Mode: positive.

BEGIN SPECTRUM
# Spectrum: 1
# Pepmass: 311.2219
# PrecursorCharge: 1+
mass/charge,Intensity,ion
275.2009,999,C18H27O2+ loss of 2 H2O
81.0702,395,C6H9+
147.0442,363,C9H7O2+
107.0493,357,C7H7O+
95.0857,352,C7H11+
293.2112,330,C18H29O3+ loss of H2O
119.0856,285,C9H11+
133.1013,285,C10H13+
67.0547,245,C5H7+
93.0701,241,C7H9+
107.0856,233,C8H11+
121.1013,229,C9H13+
109.1013,213,C8H13+
147.1169,210,C11H15+
131.0855,183,C10H11+
105.0701,180,C8H9+
145.1008,165,C11H13+
149.0965,152,C10H13O+
91.0544,149,C7H7+
159.1170,147,C12H15+
79.0546,138,C6H7+
83.0857,130,C6H11+
173.1325,129,
163.1123,129,C11H15O+
257.1908,127,C18H25O+ loss of 3 H2O
135.1167,123,C10H15+
69.0701,121,C5H9+
123.0805,117,C8H11O+
125.0961,104,C8H13O+
97.0650,101,C6H9O+
111.0803,96,C7H11O+
55.0548,91,C4H7+
97.1013,90,C7H13+
137.0962,83,C9H13O+
149.1327,81,C11H17+
109.0649,80,C7H9O+
END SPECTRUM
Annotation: Composition C18H31O4+; not identified further. tR 8.6 min.

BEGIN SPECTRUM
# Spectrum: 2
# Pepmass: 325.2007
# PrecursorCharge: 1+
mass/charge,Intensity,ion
97.0649,999,C6H9O+
289.1804,805,C18H25O3+ loss of 2 H2O
133.1012,529,C10H13+
83.0493,504,
85.0287,457,
95.0856,361,C7H11+
109.1011,327,C8H13+
81.0702,310,C6H9+
307.1895,307,
107.0859,278,C8H11+
261.1849,257,C17H25O2+ loss of CH2O2 + H2O
67.0547,244,C5H7+
271.1700,242,C18H23O2+ loss of 3 H2O
109.0649,234,C7H9O+
79.0546,223,C6H7+
93.0699,220,C7H9+
105.0699,218,C8H9+
119.0856,218,C9H11+
325.1996,212,precursor
95.0491,207,C6H7O+
163.1117,186,C11H15O+
123.0807,182,C8H11O+
121.1012,179,C9H13+
69.0703,176,C5H9+
91.0544,176,C7H7+
151.1122,168,C10H15O+
145.0500,165,
83.0857,164,C6H11+
211.1328,163,
127.0391,161,C6H7O3+
121.0650,155,C8H9O+
135.0807,151,C9H11O+
137.0964,147,C9H13O+
55.0548,142,C4H7+
159.0809,141,
147.1170,137,C11H15+
END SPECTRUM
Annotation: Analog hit: FA 18:2;O3 | [M+H-2H2O]+ | delta +31.9898 | +O2. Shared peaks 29, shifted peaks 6. That gives C18H29O5+. Treat the relationship as a lead only. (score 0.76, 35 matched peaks). tR 8.6 min.

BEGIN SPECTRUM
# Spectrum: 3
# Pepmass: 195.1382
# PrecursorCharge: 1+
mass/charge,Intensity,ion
81.0701,999,C6H9+
195.1381,766,precursor
93.0700,732,C7H9+
135.1169,613,C10H15+ loss of C2H4O2
67.0546,594,C5H7+
159.1170,551,C12H15+ loss of 2 H2O
95.0857,541,C7H11+
149.1325,506,C11H17+ loss of CH2O2
133.1014,497,C10H13+ loss of C2H6O2
81.0337,402,C5H5O+
107.0857,383,C8H11+ loss of C4H8O2
177.1275,351,C12H17O+ loss of H2O
79.0546,332,C6H7+
91.0543,318,C7H7+
137.0962,300,C9H13O+ loss of C3H6O
121.0649,279,C8H9O+ loss of C4H10O
131.0855,251,C10H11+ loss of C2H8O2
117.0699,234,C9H9+ loss of C3H10O2
89.0600,227,
119.0857,214,C9H11+ loss of C3H8O2
121.1013,196,C9H13+ loss of C3H6O2
97.0647,187,C6H9O+ loss of C6H10O
138.0664,178,
83.0493,174,C5H7O+
112.9667,154,
69.0702,142,C5H9+
111.0805,140,C7H11O+ loss of C5H8O
83.0858,128,C6H11+
135.0807,126,C9H11O+ loss of C3H8O
105.0700,120,C8H9+ loss of C4H10O2
153.9793,117,
95.0493,109,C6H7O+
109.1012,100,C8H13+ loss of C4H6O2
55.0549,97,C4H7+
85.0651,86,C5H9O+
109.0649,85,C7H9O+ loss of C5H10O
END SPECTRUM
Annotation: Composition C12H19O2+; not identified further. tR 8.6 min.

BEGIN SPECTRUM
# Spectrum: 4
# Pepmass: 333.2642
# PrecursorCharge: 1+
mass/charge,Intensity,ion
279.2321,999,C18H31O2+ loss of 3 H2O
81.0701,895,C6H9+
95.0857,829,C7H11+
109.1013,633,C8H13+
123.1170,366,C9H15+
67.0546,354,C5H7+
121.1013,302,C9H13+
261.2219,277,C18H29O+ loss of H8O4
135.1168,237,C10H15+
161.1323,206,C12H17+
69.0703,167,C5H9+
137.1327,164,C10H17+
107.0856,147,C8H11+
83.0858,147,C6H11+
147.1178,139,C11H15+
243.2117,118,C18H27+ loss of H10O5
133.1017,115,C10H13+
297.2444,114,
93.0705,113,C7H9+
149.1331,107,C11H17+
179.1441,103,
173.1330,101,C13H17+
119.0860,97,C9H11+
97.1016,95,C7H13+
85.0653,92,
105.0703,87,C8H9+
165.1285,84,
111.0807,82,
55.0550,79,C4H7+
79.0546,78,C6H7+
97.0652,78,
145.1015,77,C11H13+
91.0546,75,C7H7+
71.0498,73,
155.1073,69,
187.1491,67,
END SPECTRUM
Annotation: Level 3: related to the [M+H]+ ion of 13,14-dihydro Prostaglandin F1-alpha, CCCCCC(O)CCC1C(O)CC(O)C1CCCCCCC(=O)O, with -C2H2 (-26.0157 Da). (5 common, 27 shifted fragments) Ion C18H37O5+, neutral C18H36O5. Most simply C2H2 fewer, position undetermined. The formula is firmer than the structure. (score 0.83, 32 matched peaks). tR 8.7 min.

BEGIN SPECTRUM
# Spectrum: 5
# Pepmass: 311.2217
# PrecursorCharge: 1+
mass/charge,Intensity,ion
275.2008,999,C18H27O2+ loss of 2 H2O
293.2113,954,C18H29O3+ loss of H2O
81.0701,487,C6H9+
95.0857,385,C7H11+
121.1013,332,C9H13+
67.0547,275,C5H7+
133.1014,275,C10H13+
109.1012,237,C8H13+
147.1170,220,C11H15+
107.0857,218,C8H11+
93.0700,207,C7H9+
69.0703,182,C5H9+
145.1013,169,C11H13+
105.0699,167,C8H9+
159.1173,160,C12H15+
257.1907,155,C18H25O+ loss of 3 H2O
135.1171,154,C10H15+
119.0855,148,C9H11+
131.0858,139,C10H11+
173.1320,138,
149.0963,130,C10H13O+
79.0546,126,C6H7+
153.0911,126,C9H13O2+
91.0543,121,C7H7+
125.0961,121,C8H13O+
167.1068,116,C10H15O2+
83.0858,114,C6H11+
97.0648,101,C6H9O+
163.1115,101,C11H15O+
229.1962,100,C17H25+ loss of CH6O4
123.1167,100,C9H15+
135.0804,96,C9H11O+
161.1333,91,C12H17+
265.2176,91,
239.1802,87,C18H23+ loss of H8O4
139.1122,86,C9H15O+
END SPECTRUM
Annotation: Composition C18H31O4+; not identified further. Likely class: Fatty Acyls. tR 8.7 min.

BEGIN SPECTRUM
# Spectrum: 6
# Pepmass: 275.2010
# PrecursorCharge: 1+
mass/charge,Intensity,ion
275.2010,999,precursor
133.1013,224,C10H13+
147.1170,219,C11H15+
119.0857,199,C9H11+
105.0700,177,C8H9+
91.0544,126,C7H7+
81.0702,119,C6H9+
257.1902,108,C18H25O+ loss of H2O
93.0700,102,C7H9+
159.1172,95,C12H15+
145.1014,88,C11H13+
107.0856,79,C8H11+
131.0857,79,C10H11+
95.0857,78,C7H11+
121.1014,70,C9H13+
149.0965,70,C10H13O+
173.1327,69,C13H17+
67.0547,56,C5H7+
69.0703,54,C5H9+
79.0545,51,C6H7+
163.1124,49,C11H15O+
107.0492,45,C7H7O+
239.1804,45,C18H23+ loss of 2 H2O
109.1011,39,C8H13+
55.0547,39,C4H7+
161.1330,37,C12H17+
117.0699,36,C9H9+
157.1017,36,C12H13+
183.1173,33,
247.2064,32,C17H27O+ loss of CO
135.1169,32,C10H15+
137.0963,32,C9H13O+
123.0805,32,C8H11O+
83.0859,31,C6H11+
197.1324,30,C15H17+ loss of C3H10O2
135.0807,29,C9H11O+
END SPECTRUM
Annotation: Composition C18H27O2+; not identified further. tR 8.7 min.

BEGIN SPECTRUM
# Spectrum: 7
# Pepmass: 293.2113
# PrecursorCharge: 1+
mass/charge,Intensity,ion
275.2010,999,C18H27O2+ loss of H2O
293.2109,633,precursor
81.0702,423,C6H9+
93.0700,300,C7H9+
105.0701,290,C8H9+
133.1013,289,C10H13+
107.0856,276,C8H11+
95.0857,274,C7H11+
119.0858,256,C9H11+
67.0546,253,C5H7+
121.1012,245,C9H13+
147.1171,236,C11H15+
131.0856,214,C10H11+
135.1169,211,C10H15+
109.1012,203,C8H13+
145.1012,189,C11H13+
149.0963,178,C10H13O+
69.0702,164,C5H9+
91.0542,159,C7H7+
79.0546,157,C6H7+
257.1906,151,C18H25O+ loss of 2 H2O
159.1172,146,C12H15+
97.0647,141,C6H9O+
205.1588,132,C14H21O+ loss of C4H8O2
173.1324,122,C13H17+
123.0803,118,C8H11O+
163.1120,118,C11H15O+
95.0492,105,C6H7O+
83.0857,103,C6H11+
109.0650,103,C7H9O+
111.0807,100,C7H11O+
117.0700,97,C9H9+
137.0965,92,C9H13O+
55.0548,92,C4H7+
247.2060,91,C17H27O+ loss of CH2O2
135.0806,88,C9H11O+
END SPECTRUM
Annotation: Composition C18H29O3+; not identified further. tR 8.7 min.

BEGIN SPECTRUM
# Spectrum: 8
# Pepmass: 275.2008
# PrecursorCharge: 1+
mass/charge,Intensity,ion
275.2011,999,precursor
133.1014,381,C10H13+
119.0855,275,C9H11+
105.0700,254,C8H9+
147.1167,242,C11H15+
81.0702,155,C6H9+
93.0702,141,C7H9+
91.0545,138,C7H7+
95.0857,135,C7H11+
159.1173,131,C12H15+
145.1015,115,C11H13+
121.1014,114,C9H13+
257.1919,109,
107.0858,89,C8H11+
79.0545,87,C6H7+
55.0548,84,C4H7+
69.0703,80,C5H9+
107.0494,75,C7H7O+
117.0701,74,C9H9+
163.1120,73,C11H15O+
135.1167,70,C10H15+
173.1327,68,C13H17+
191.9710,64,
161.1326,63,C12H17+
187.1110,62,C13H15O+ loss of C5H12O
149.0964,61,C10H13O+
67.0547,61,C5H7+
131.0857,58,C10H11+
109.1009,53,C8H13+
143.0863,51,C11H11+
201.1277,49,C14H17O+ loss of C4H10O
136.0757,49,
239.1799,46,C18H23+ loss of 2 H2O
123.0802,46,C8H11O+
97.0647,46,C6H9O+
157.1013,44,C12H13+
END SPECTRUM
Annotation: Composition C18H27O2+; not identified further. tR 8.8 min.

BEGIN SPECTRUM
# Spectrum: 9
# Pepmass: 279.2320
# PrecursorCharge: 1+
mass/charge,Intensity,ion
279.2323,999,precursor
81.0702,773,C6H9+
95.0858,756,C7H11+
67.0547,493,C5H7+
109.1015,394,C8H13+
261.2219,347,C18H29O+ loss of H2O
121.1016,336,C9H13+
123.1175,323,C9H15+
135.1172,302,C10H15+
93.0701,210,C7H9+
116.0710,192,
243.2108,191,C18H27+ loss of 2 H2O
105.0699,185,C8H9+
161.1328,180,C12H17+
69.0703,175,C5H9+
107.0857,173,C8H11+
136.0759,171,
133.1014,159,C10H13+
83.0858,156,C6H11+
147.1169,147,C11H15+
86.0967,120,
79.0546,117,C6H7+
120.0810,117,
149.0235,110,
149.1329,102,C11H17+
131.0858,99,C10H11+
137.1326,98,C10H17+
119.0858,90,C9H11+
125.0964,86,C8H13O+
163.1481,86,C12H19+
97.1013,85,C7H13+
91.0542,81,C7H7+
123.0806,77,C8H11O+
139.1120,69,C9H15O+
135.0808,66,C9H11O+
71.0496,62,C4H7O+
END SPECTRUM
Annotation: Level 4: C18H31O2+. tR 8.8 min.

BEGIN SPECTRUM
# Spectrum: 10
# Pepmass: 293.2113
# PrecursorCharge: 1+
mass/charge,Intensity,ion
275.2010,999,C18H27O2+ loss of H2O
293.2115,888,precursor
81.0701,410,C6H9+
107.0857,410,C8H11+
95.0857,381,C7H11+
95.0495,374,C6H7O+
133.1013,337,C10H13+
149.0963,316,C10H13O+
67.0546,298,C5H7+
105.0700,285,C8H9+
119.0856,274,C9H11+
93.0700,272,C7H9+
147.1171,237,C11H15+
145.1012,231,C11H13+
121.1012,208,C9H13+
135.1171,201,C10H15+
212.1367,192,
109.1013,187,C8H13+
79.0545,180,C6H7+
163.1121,173,C11H15O+
91.0545,173,C7H7+
69.0703,160,C5H9+
159.1171,150,C12H15+
131.0861,139,C10H11+
111.0806,137,C7H11O+
109.0647,135,C7H9O+
97.1015,130,C7H13+
123.0805,128,C8H11O+
161.1327,126,C12H17+
83.0859,116,C6H11+
173.1329,109,C13H17+
151.1121,109,C10H15O+
97.0649,109,C6H9O+
275.1663,106,
171.1163,100,
125.0962,98,C8H13O+
END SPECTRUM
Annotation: Composition C18H29O3+; not identified further. tR 8.8 min.

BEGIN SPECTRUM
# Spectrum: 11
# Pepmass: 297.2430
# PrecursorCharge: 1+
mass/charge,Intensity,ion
279.2322,999,C18H31O2+ loss of H2O
95.0856,692,C7H11+
81.0701,655,C6H9+
109.1014,467,C8H13+
67.0547,362,C5H7+
261.2219,307,C18H29O+ loss of 2 H2O
121.1013,253,C9H13+
123.1169,233,C9H15+
297.2425,206,precursor
135.1170,189,C10H15+
69.0703,184,C5H9+
93.0700,163,C7H9+
243.2115,152,C18H27+ loss of 3 H2O
107.0856,145,C8H11+
147.1168,118,C11H15+
161.1328,118,C12H17+
83.0857,114,C6H11+
133.1014,111,C10H13+
97.1014,107,C7H13+
79.0545,96,C6H7+
119.0855,94,C9H11+
137.1327,92,C10H17+
149.1329,89,C11H17+
173.1325,81,
97.0649,68,C6H9O+
85.0651,68,C5H9O+
105.0701,65,C8H9+
55.0548,63,C4H7+
145.1013,62,C11H13+
131.0857,57,C10H11+
125.0962,57,C8H13O+
159.1176,55,C12H15+
71.0495,50,C4H7O+
139.1118,50,C9H15O+
165.1277,46,C11H17O+
187.1485,45,
END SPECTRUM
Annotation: Composition C18H33O3+; not identified further. tR 8.8 min.

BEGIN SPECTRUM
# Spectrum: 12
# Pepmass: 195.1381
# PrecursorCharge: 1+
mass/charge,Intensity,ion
81.0701,999,C6H9+
93.0700,611,C7H9+
67.0547,606,C5H7+
135.1169,488,C10H15+ loss of C2H4O2
195.1381,459,precursor
133.1013,442,C10H13+ loss of C2H6O2
149.1328,400,C11H17+ loss of CH2O2
95.0856,328,C7H11+
159.1171,312,C12H15+ loss of 2 H2O
107.0856,300,C8H11+ loss of C4H8O2
91.0543,282,C7H7+
79.0545,261,C6H7+
177.1276,229,C12H17O+ loss of H2O
117.0700,175,C9H9+ loss of C3H10O2
131.0857,172,C10H11+ loss of C2H8O2
83.0858,165,C6H11+
69.0703,163,C5H9+
97.0649,154,C6H9O+ loss of C6H10O
121.1013,136,C9H13+ loss of C3H6O2
81.0337,101,C5H5O+
55.0548,90,C4H7+
111.0806,84,C7H11O+ loss of C5H8O
83.0494,82,C5H7O+
105.0701,81,C8H9+ loss of C4H10O2
151.1118,69,C10H15O+ loss of C2H4O
121.0650,64,C8H9O+ loss of C4H10O
71.0496,59,C4H7O+
135.0807,56,C9H11O+ loss of C3H8O
109.1014,50,C8H13+ loss of C4H6O2
85.0649,49,C5H9O+
95.0493,48,C6H7O+
119.0856,40,C9H11+ loss of C3H8O2
END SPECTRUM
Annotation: Composition C12H19O2+; not identified further. tR 8.9 min.

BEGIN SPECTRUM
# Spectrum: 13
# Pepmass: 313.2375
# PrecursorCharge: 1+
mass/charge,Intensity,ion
277.2165,999,C18H29O2+ loss of 2 H2O
107.0492,584,
295.2271,581,C18H31O3+ loss of H2O
81.0701,473,C6H9+
109.1013,408,C8H13+
67.0547,408,C5H7+
95.0856,386,C7H11+
93.0700,368,C7H9+
107.0857,311,C8H11+
121.1013,289,C9H13+
97.1013,275,C7H13+
83.0857,270,C6H11+
125.0962,262,C8H13O+
139.1118,262,C9H15O+
149.1327,250,C11H17+
69.0703,247,C5H9+
135.1169,241,C10H15+
55.0548,229,C4H7+
147.1170,224,C11H15+
79.0545,219,C6H7+
119.0857,211,C9H11+
111.0806,201,C7H11O+
133.1013,199,C10H13+
249.2218,188,
137.0963,178,C9H13O+
165.1276,175,C11H17O+
151.1120,165,C10H15O+
71.0859,164,C5H11+
259.2063,162,C18H27O+ loss of 3 H2O
123.0805,158,C8H11O+
97.0649,143,C6H9O+
99.0805,138,C6H11O+
161.1325,129,C12H17+
173.1174,125,
91.0543,120,C7H7+
55.0184,118,
END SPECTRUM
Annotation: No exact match. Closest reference: FA 18:2;O3 ([M+H-H2O]+ 311.2217), shifted by +2.0157 (+H2). 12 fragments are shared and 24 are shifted. That gives C18H33O4+. Probably two more hydrogens (a reduced form); the site is not known. The scaffold is a hypothesis. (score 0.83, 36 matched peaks). tR 8.9 min.

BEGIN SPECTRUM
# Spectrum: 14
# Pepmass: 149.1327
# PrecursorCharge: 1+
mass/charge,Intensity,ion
149.1327,999,precursor
81.0701,402,C6H9+ loss of C5H8
93.0700,373,C7H9+ loss of C4H8
107.0856,351,C8H11+ loss of C3H6
67.0547,182,C5H7+ loss of C6H10
121.1013,151,C9H13+ loss of C2H4
79.0545,126,C6H7+ loss of C5H10
69.0703,54,C5H9+ loss of C6H8
95.0856,44,C7H11+ loss of C4H6
83.0857,33,C6H11+ loss of C5H6
91.0544,22,C7H7+ loss of C4H10
55.0548,21,C4H7+ loss of C7H10
END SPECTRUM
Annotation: Composition C11H17+; not identified further. tR 8.9 min.

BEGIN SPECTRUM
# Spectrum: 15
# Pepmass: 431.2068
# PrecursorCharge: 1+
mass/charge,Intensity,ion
119.0857,999,C9H11+
135.0805,342,C9H11O+
107.0856,207,C8H11+
151.0758,45,C9H11O2+
133.0648,45,C9H9O+
END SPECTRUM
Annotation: Tentative composition C24H31O7+. tR 8.9 min.

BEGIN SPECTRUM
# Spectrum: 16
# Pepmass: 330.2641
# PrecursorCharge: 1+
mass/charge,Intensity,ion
173.1176,999,C9H17O3+
155.1068,821,C9H15O2+
277.2167,696,C18H29O2+ loss of 2 H2O + NH3
109.1013,614,C8H13+
107.0493,527,C7H7O+
295.2272,430,C18H31O3+ loss of H2O + NH3
195.1383,414,
81.0701,391,C6H9+
67.0547,380,C5H7+
149.1328,272,C11H17+
125.0962,260,C8H13O+
97.1014,223,C7H13+
189.1124,220,C9H17O4+
95.0857,201,C7H11+
93.0701,199,C7H9+
83.0858,191,C6H11+
133.1013,160,C10H13+
71.0859,159,C5H11+
99.0806,158,C6H11O+
107.0857,158,C8H11+
135.1168,157,C10H15+
121.1014,148,C9H13+
119.0856,137,C9H11+
111.0806,133,C7H11O+
213.1485,114,C12H21O3+
171.1017,113,C9H15O3+
159.1172,112,C12H15+
151.1118,105,C10H15O+
137.0962,103,C9H13O+
79.0545,102,C6H7+
161.1325,99,C12H17+
147.1169,99,C11H15+
69.0703,95,C5H9+
177.1281,92,C12H17O+
259.2055,86,C18H27O+ loss of H9NO3
55.0548,83,C4H7+
END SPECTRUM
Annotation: Composition C18H36NO4+; not identified further. tR 8.9 min.

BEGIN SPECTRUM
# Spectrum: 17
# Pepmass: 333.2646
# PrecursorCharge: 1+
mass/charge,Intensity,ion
279.2322,999,C18H31O2+ loss of 3 H2O
95.0856,601,C7H11+
81.0702,577,C6H9+
261.2219,416,C18H29O+ loss of H8O4
109.1013,393,C8H13+
67.0546,263,C5H7+
123.1168,263,C9H15+
121.1012,247,C9H13+
135.1170,165,C10H15+
69.0704,149,C5H9+
297.2423,148,C18H33O3+ loss of 2 H2O
83.0857,139,C6H11+
93.0701,125,C7H9+
147.1172,122,C11H15+
107.0856,122,C8H11+
97.1014,111,C7H13+
137.1324,110,C10H17+
243.2112,109,C18H27+ loss of H10O5
133.1012,105,C10H13+
161.1326,96,C12H17+
149.1326,81,C11H17+
119.0857,77,C9H11+
159.1168,65,C12H15+
131.0857,64,C10H11+
269.1079,63,
105.0699,62,C8H9+
55.0547,60,C4H7+
175.1484,60,C13H19+
71.0496,59,
179.1433,56,
173.1322,53,C13H17+
97.0648,52,
79.0545,51,C6H7+
139.1115,50,
145.1009,48,C11H13+
165.1273,47,
END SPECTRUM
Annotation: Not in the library, but it fragments like 13,14-dihydro Prostaglandin F1-alpha (CCCCCC(O)CCC1C(O)CC(O)C1CCCCCCC(=O)O) offset by -26.0157 = -C2H2. (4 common, 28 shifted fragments) Formula C18H36O5, [M+H]+. Suggests C2H2 fewer. The link is tentative. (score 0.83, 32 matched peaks). tR 8.9 min.

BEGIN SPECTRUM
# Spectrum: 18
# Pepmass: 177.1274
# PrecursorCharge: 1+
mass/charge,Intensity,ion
177.1276,999,precursor
159.1170,427,C12H15+ loss of H2O
93.0700,248,C7H9+ loss of C5H8O
133.1014,247,C10H13+ loss of C2H4O
81.0701,165,C6H9+ loss of C6H8O
149.1327,152,C11H17+ loss of CO
117.0700,135,C9H9+ loss of C3H8O
131.0856,122,C10H11+ loss of C2H6O
135.0803,113,C9H11O+ loss of C3H6
79.0545,91,C6H7+ loss of C6H10O
67.0547,89,C5H7+
135.1171,87,C10H15+ loss of C2H2O
91.0543,75,C7H7+ loss of C5H10O
107.0857,69,C8H11+ loss of C4H6O
105.0700,63,C8H9+ loss of C4H8O
149.0237,58,
121.1015,47,C9H13+ loss of C3H4O
97.0650,46,C6H9O+ loss of C6H8
119.0855,43,C9H11+ loss of C3H6O
95.0493,40,C6H7O+ loss of C6H10
95.0855,32,C7H11+ loss of C5H6O
149.0966,30,C10H13O+ loss of C2H4
159.0809,27,
83.0494,25,C5H7O+ loss of C7H10
121.0645,23,C8H9O+ loss of C4H8
83.0859,21,C6H11+ loss of C6H6O
END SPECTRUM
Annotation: Composition C12H17O+; not identified further. tR 9.0 min.

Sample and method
Species: Bacteroides thetaiotaomicron
Instrument: Q Exactive
Preparation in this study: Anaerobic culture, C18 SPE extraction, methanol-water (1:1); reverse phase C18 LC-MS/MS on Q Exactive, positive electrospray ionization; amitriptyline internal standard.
Time: 0 h
Extract: C18 SPE, methanol-water (1:1)
Method: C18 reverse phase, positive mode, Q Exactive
Strain: VPI-5482
Treatment: Pickles extract
Medium: PSB
Title: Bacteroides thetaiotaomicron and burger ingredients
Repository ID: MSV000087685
